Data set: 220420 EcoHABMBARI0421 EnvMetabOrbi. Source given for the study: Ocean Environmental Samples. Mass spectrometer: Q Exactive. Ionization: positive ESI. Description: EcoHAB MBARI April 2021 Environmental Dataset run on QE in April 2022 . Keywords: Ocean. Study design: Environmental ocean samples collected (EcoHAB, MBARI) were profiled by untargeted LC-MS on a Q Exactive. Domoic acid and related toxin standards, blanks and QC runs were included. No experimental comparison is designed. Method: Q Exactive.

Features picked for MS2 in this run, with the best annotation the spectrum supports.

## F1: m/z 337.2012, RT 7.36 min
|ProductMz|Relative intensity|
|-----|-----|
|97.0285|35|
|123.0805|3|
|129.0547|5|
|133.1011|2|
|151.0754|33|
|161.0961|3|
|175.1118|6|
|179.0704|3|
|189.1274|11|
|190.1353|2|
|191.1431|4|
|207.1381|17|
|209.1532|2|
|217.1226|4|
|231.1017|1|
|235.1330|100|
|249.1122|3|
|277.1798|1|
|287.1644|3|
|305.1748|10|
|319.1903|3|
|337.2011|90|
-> The ion is C19H29O5+.
Peak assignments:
337.2011 = C19H29O5+ precursor
305.1748 = C18H25O4+ (CH4O lost)
235.1330 = C14H19O3+ (C5H10O2 lost)
207.1381 = C13H19O2+ (C6H10O3 lost)
191.1431 = C13H19O+ (C6H10O4 lost)
189.1274 = C13H17O+ (C6H12O4 lost)
175.1118 = C12H15O+ (C7H14O4 lost)
151.0754 = C9H11O2+ (C10H18O3 lost)
129.0547 = C6H9O3+
97.0285 = C5H5O2+

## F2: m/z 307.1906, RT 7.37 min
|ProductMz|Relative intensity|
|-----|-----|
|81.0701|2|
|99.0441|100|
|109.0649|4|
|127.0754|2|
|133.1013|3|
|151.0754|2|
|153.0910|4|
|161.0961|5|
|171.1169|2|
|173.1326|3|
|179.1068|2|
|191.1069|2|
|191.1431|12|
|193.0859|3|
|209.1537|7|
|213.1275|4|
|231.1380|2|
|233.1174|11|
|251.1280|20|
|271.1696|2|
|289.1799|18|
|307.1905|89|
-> The ion is C18H27O4+.
Peak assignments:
307.1905 = C18H27O4+ precursor
289.1799 = C18H25O3+ (H2O lost)
251.1280 = C14H19O4+ (C4H8 lost)
233.1174 = C14H17O3+ (C4H10O lost)
213.1275 = C15H17O+ (C3H10O3 lost)
209.1537 = C13H21O2+ (C5H6O2 lost)
191.1431 = C13H19O+ (C5H8O3 lost)
161.0961 = C11H13O+ (C7H14O3 lost)
99.0441 = C5H7O2+

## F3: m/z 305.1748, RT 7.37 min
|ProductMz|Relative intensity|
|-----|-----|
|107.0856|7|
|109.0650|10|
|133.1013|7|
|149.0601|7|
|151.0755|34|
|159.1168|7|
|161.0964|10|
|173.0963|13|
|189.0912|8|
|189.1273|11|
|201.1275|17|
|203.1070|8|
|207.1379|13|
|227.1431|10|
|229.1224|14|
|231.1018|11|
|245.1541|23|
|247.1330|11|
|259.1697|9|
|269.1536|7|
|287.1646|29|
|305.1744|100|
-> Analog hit: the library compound | COC(=O)C1=CC(O)C23OC1CC2(C)CCC(C(C)C)O3 | [M+H-2H2O]+ | delta +44.0262 | +C2H4O. Ion formula C18H25O4+. The scaffold is a hypothesis.
Peak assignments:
305.1744 = C18H25O4+ precursor
287.1646 = C18H23O3+ (H2O lost)
247.1330 = C15H19O3+ (C3H6O lost)
245.1541 = C16H21O2+ (C2H4O2 lost)
231.1018 = C14H15O3+ (C4H10O lost)
229.1224 = C15H17O2+ (C3H8O2 lost)
227.1431 = C16H19O+ (C2H6O3 lost)
203.1070 = C13H15O2+ (C5H10O2 lost)
201.1275 = C14H17O+ (C4H8O3 lost)
189.1273 = C13H17O+ (C5H8O3 lost)
189.0912 = C12H13O2+ (C6H12O2 lost)
173.0963 = C12H13O+ (C6H12O3 lost)
161.0964 = C11H13O+ (C7H12O3 lost)
159.1168 = C12H15+ (C6H10O4 lost)
151.0755 = C9H11O2+ (C9H14O2 lost)
149.0601 = C9H9O2+ (C9H16O2 lost)
133.1013 = C10H13+ (C8H12O4 lost)
109.0650 = C7H9O+ (C11H16O3 lost)
107.0856 = C8H11+ (C10H14O4 lost)
